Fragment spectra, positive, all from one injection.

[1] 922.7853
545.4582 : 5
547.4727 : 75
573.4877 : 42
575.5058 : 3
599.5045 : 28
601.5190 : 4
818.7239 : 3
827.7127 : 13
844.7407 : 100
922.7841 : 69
The ion is C59H104NO6+. Class: Glycerolipids. Retention time: 10.0 min.
Annotated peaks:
922.7841 = precursor
844.7407 = C53H98NO6+
827.7127 = C53H95O6+
599.5045 = C39H67O4+
573.4877 = C37H65O4+
547.4727 = C35H63O4+

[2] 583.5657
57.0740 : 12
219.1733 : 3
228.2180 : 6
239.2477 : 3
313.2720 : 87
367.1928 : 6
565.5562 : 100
The ion is C37H75O4+. Class: Glycerolipids. Retention time: 8.9 min.
Annotated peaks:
565.5562 = C37H73O3+
313.2720 = C19H37O3+

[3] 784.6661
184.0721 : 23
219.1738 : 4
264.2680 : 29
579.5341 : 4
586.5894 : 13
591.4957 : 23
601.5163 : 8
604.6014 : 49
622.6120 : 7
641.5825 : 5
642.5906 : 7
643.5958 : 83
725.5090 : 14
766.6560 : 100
[M+H]+ of HexCer 40:1;O2, C46H89NO8. Retention time: 8.0 min.
Annotated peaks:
766.6560 = C46H88NO7+
641.5825 = C43H77O3+
622.6120 = C40H80NO3+
604.6014 = C40H78NO2+
586.5894 = C40H76NO+
264.2680 = C18H34N+
184.0721 = C9H12O4+•

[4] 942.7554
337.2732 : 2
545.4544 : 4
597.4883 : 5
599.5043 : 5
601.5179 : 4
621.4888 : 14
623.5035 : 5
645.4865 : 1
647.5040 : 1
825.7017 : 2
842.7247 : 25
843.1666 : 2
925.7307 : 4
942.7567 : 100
The ion is C61H100NO6+. Class: Glycerolipids. Retention time: 9.9 min.
Annotated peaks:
942.7567 = precursor
925.7307 = C61H97O6+
842.7247 = C53H96NO6+
825.7017 = C53H93O6+
647.5040 = C43H67O4+
645.4865 = C43H65O4+
623.5035 = C41H67O4+
621.4888 = C41H65O4+
601.5179 = C39H69O4+
599.5043 = C39H67O4+
597.4883 = C39H65O4+
545.4544 = C35H61O4+
337.2732 = C21H37O3+

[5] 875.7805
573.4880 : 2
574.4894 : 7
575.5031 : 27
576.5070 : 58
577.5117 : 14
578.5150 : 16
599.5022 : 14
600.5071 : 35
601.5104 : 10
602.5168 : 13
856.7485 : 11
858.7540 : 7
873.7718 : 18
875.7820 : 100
The ion is C54H103N2O6+. This ion alone may not settle the call. Retention time: 10.3 min.
Annotated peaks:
875.7820 = precursor
858.7540 = C54H100NO6+
602.5168 = C38H68NO4+
599.5022 = C34H67N2O6+
578.5150 = C36H68NO4+
575.5031 = C37H67O4+
573.4880 = C37H65O4+

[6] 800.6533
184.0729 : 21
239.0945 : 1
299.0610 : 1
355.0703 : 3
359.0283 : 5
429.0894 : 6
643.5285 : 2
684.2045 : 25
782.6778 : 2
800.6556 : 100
Lipid: PC O-38:2 (C46H90NO7P, [M+H]+). Retention time: 8.1 min.
Annotated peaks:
800.6556 = precursor
184.0729 = C5H15NO4P+

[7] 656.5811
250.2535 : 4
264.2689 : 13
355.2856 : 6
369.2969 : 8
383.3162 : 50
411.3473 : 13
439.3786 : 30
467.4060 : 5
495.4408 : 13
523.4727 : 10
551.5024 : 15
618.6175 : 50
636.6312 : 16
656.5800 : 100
The ion is C39H78NO6+. Class: Glycerolipids. Retention time: 8.8 min.
Annotated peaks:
656.5800 = precursor
551.5024 = C35H67O4+
523.4727 = C33H63O4+
495.4408 = C31H59O4+
467.4060 = C29H55O4+
439.3786 = C27H51O4+
411.3473 = C25H47O4+
383.3162 = C23H43O4+
369.2969 = C22H41O4+
355.2856 = C21H39O4+
264.2689 = C18H34N+
250.2535 = C17H32N+

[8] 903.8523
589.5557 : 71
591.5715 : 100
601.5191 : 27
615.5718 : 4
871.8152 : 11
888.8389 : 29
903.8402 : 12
The ion is C57H111N2O5+. This ion alone may not settle the call. Retention time: 11.1 min.
Annotated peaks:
903.8402 = precursor
591.5715 = C39H75O3+
589.5557 = C39H73O3+

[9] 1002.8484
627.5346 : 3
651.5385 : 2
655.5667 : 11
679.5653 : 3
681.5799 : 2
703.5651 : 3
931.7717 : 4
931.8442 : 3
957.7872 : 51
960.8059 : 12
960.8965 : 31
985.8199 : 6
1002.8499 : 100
The ion is C65H112NO6+. Retention time: 10.7 min.
Annotated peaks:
1002.8499 = precursor
985.8199 = C65H109O6+
960.8059 = C62H106NO6+
957.7872 = C63H105O6+
931.8442 = C63H111O4+
931.7717 = C61H103O6+
703.5651 = C47H75O4+
681.5799 = C45H77O4+
679.5653 = C45H75O4+
655.5667 = C43H75O4+
627.5346 = C41H71O4+

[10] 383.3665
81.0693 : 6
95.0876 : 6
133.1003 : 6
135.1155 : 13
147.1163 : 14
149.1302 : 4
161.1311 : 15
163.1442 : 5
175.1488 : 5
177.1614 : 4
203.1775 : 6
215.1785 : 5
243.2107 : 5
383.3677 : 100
The ion is C28H47+. Class: Steroids and steroid derivatives. Retention time: 10.8 min.
Annotated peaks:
383.3677 = precursor
243.2107 = C18H27+
215.1785 = C16H23+
175.1488 = C13H19+
161.1311 = C12H17+
147.1163 = C11H15+
135.1155 = C10H15+
133.1003 = C10H13+
81.0693 = C6H9+
Ranked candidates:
Campesterol, CC(C)C(C)CCC(C)C1CCC2C3CC=C4CC(O)CCC4(C)C3CCC12C as [M+H-H2O]+: 30%
6alpha-hydroxycampestanol, CC(C)C(C)CCC(C)C1CCC2C3CC(O)C4CC(O)CCC4(C)C3CCC12C as [M+H-2H2O]+: 4%
other: 66%

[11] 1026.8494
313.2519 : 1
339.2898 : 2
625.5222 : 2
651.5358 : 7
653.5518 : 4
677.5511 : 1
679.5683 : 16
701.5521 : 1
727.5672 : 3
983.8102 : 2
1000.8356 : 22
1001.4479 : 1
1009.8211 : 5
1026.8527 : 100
The ion is C67H112NO6+. Class: Glycerolipids. Retention time: 10.5 min.
Annotated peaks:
1026.8527 = precursor
1009.8211 = C67H109O6+
1000.8356 = C65H110NO6+
983.8102 = C65H107O6+
727.5672 = C49H75O4+
701.5521 = C47H73O4+
677.5511 = C45H73O4+
653.5518 = C43H73O4+
651.5358 = C43H71O4+
339.2898 = C21H39O3+

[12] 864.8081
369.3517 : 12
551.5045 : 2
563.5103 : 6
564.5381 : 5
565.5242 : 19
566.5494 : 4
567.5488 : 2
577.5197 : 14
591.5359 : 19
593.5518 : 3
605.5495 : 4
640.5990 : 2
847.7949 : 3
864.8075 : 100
The ion is C54H106NO6+. Class: Glycerolipids. Retention time: 10.8 min.
Annotated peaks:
864.8075 = precursor
605.5495 = C39H73O4+
593.5518 = C38H73O4+
591.5359 = C38H71O4+
577.5197 = C37H69O4+
566.5494 = C36H72NO3+
564.5381 = C36H70NO3+
551.5045 = C35H67O4+
369.3517 = C27H45+

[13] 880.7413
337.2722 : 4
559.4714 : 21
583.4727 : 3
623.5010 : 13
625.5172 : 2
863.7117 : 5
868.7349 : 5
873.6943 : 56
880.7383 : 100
Lipid: TG 53:7 (C56H94O6, [M+NH4]+). Retention time: 9.9 min.
Annotated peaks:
880.7383 = precursor
863.7117 = C56H95O6+
625.5172 = C41H69O4+
623.5010 = C41H67O4+
583.4727 = C38H63O4+
559.4714 = C36H63O4+
337.2722 = C21H37O3+

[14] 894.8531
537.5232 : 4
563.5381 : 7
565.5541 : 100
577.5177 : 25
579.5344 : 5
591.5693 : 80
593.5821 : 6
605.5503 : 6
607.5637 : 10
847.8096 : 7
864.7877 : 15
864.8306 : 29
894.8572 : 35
The ion is C56H112NO6+. Class: Glycerolipids. Retention time: 11.3 min.
Annotated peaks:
894.8572 = precursor
864.8306 = C55H110NO5+
847.8096 = C55H107O5+
607.5637 = C39H75O4+
593.5821 = C39H77O3+
591.5693 = C39H75O3+
579.5344 = C37H71O4+
565.5541 = C37H73O3+
563.5381 = C37H71O3+

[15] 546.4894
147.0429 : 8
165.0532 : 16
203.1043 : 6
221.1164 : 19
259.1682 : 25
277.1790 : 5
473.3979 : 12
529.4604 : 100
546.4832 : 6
The ion is C35H64NO3+. Retention time: 8.4 min.
Annotated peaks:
546.4832 = precursor
529.4604 = C35H61O3+
473.3979 = C31H53O3+
277.1790 = C17H25O3+
259.1682 = C17H23O2+
221.1164 = C13H17O3+
165.0532 = C9H9O3+
147.0429 = C9H7O2+

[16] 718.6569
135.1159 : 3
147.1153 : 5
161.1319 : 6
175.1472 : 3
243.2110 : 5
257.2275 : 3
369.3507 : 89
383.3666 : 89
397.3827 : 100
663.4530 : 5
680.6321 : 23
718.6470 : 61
The ion is C49H84NO2+. Class: Steroids and steroid derivatives. Retention time: 10.9 min.
Annotated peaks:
718.6470 = precursor
680.6321 = C46H82NO2+
397.3827 = C29H49+
383.3666 = C28H47+
369.3507 = C27H45+
243.2110 = C18H27+
161.1319 = C12H17+

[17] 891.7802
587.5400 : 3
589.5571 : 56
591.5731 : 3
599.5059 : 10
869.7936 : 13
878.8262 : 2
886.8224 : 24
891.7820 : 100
Tentative composition C57H104NaO5+. Retention time: 10.9 min.
Annotated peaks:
891.7820 = precursor
599.5059 = C39H67O4+
591.5731 = C39H75O3+
589.5571 = C39H73O3+

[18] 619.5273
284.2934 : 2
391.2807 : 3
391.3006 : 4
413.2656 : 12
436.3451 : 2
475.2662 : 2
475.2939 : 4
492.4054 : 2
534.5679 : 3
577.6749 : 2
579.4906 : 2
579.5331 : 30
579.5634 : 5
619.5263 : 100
Tentative composition C37H72NaO5+. Retention time: 8.5 min.
Annotated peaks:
619.5263 = precursor
391.2807 = C22H40NaO4+

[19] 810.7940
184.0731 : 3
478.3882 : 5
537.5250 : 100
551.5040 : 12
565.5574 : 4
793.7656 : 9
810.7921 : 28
Tentative composition C51H104NO5+. Retention time: 11.0 min.
Annotated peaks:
810.7921 = precursor
793.7656 = C51H101O5+
537.5250 = C35H69O3+

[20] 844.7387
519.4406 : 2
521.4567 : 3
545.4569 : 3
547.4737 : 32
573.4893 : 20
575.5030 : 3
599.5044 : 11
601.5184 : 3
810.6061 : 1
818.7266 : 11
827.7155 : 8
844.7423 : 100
The ion is C53H98NO6+. Class: Glycerolipids. Retention time: 10.0 min.
Annotated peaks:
844.7423 = precursor
827.7155 = C53H95O6+
818.7266 = C51H96NO6+
601.5184 = C39H69O4+
599.5044 = C39H67O4+
575.5030 = C37H67O4+
573.4893 = C37H65O4+
547.4737 = C35H63O4+
545.4569 = C35H61O4+
521.4567 = C33H61O4+
519.4406 = C33H59O4+

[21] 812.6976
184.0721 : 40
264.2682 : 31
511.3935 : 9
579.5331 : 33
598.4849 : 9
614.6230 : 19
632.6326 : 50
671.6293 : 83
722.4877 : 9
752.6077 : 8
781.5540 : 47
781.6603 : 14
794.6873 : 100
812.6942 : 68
Level 3: HexCer 18:1;O2/24:0 | C48H93NO8 | [M+H]+. Double-bond positions are not determined. Retention time: 8.5 min.
Annotated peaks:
812.6942 = precursor
794.6873 = C48H92NO7+
671.6293 = C45H83O3+
632.6326 = C42H82NO2+
614.6230 = C42H80NO+
579.5331 = C37H71O4+
264.2682 = C18H34N+

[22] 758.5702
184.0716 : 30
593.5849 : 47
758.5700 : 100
The ion is C42H81NO8P+. Class: Glycerophospholipids. Retention time: 11.5 min.
Annotated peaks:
758.5700 = precursor
593.5849 = C39H77O3+
184.0716 = C9H12O4+•

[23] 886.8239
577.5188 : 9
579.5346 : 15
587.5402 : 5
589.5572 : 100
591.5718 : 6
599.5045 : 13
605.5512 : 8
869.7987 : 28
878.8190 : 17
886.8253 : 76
Tentative composition C57H108NO5+. Retention time: 10.9 min.
Annotated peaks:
886.8253 = precursor
869.7987 = C57H105O5+
605.5512 = C39H73O4+
591.5718 = C39H75O3+
589.5572 = C39H73O3+
587.5402 = C39H71O3+
579.5346 = C37H71O4+
577.5188 = C37H69O4+

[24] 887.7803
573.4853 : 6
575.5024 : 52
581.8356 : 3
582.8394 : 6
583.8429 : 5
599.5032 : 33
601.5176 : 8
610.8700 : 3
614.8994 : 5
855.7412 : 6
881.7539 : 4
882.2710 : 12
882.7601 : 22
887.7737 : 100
The ion is C55H103N2O6+. This ion alone may not settle the call. Retention time: 10.3 min.
Annotated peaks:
887.7737 = precursor
599.5032 = C39H67O4+

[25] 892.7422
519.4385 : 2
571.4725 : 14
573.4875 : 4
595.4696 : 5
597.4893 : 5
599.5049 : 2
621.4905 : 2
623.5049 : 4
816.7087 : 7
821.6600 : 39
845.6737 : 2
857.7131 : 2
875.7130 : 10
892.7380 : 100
Tentative composition C57H98NO6+. Retention time: 9.8 min.
Annotated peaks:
892.7380 = precursor
875.7130 = C57H95O6+
821.6600 = C53H89O6+
816.7087 = C51H94NO6+
623.5049 = C41H67O4+
621.4905 = C41H65O4+
599.5049 = C39H67O4+
597.4893 = C39H65O4+
595.4696 = C39H63O4+
573.4875 = C37H65O4+
571.4725 = C37H63O4+
519.4385 = C33H59O4+

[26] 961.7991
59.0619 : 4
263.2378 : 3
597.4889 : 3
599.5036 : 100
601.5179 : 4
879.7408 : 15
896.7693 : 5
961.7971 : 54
The ion is C61H105N2O6+. This ion alone may not settle the call. Retention time: 10.1 min.
Annotated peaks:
961.7971 = precursor
896.7693 = C57H102NO6+
879.7408 = C57H99O6+
599.5036 = C39H67O4+

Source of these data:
Species: Mus musculus
Material: plasma
Time: 10 months
Treatment: maternal Mediterranean diet plus BPA
Data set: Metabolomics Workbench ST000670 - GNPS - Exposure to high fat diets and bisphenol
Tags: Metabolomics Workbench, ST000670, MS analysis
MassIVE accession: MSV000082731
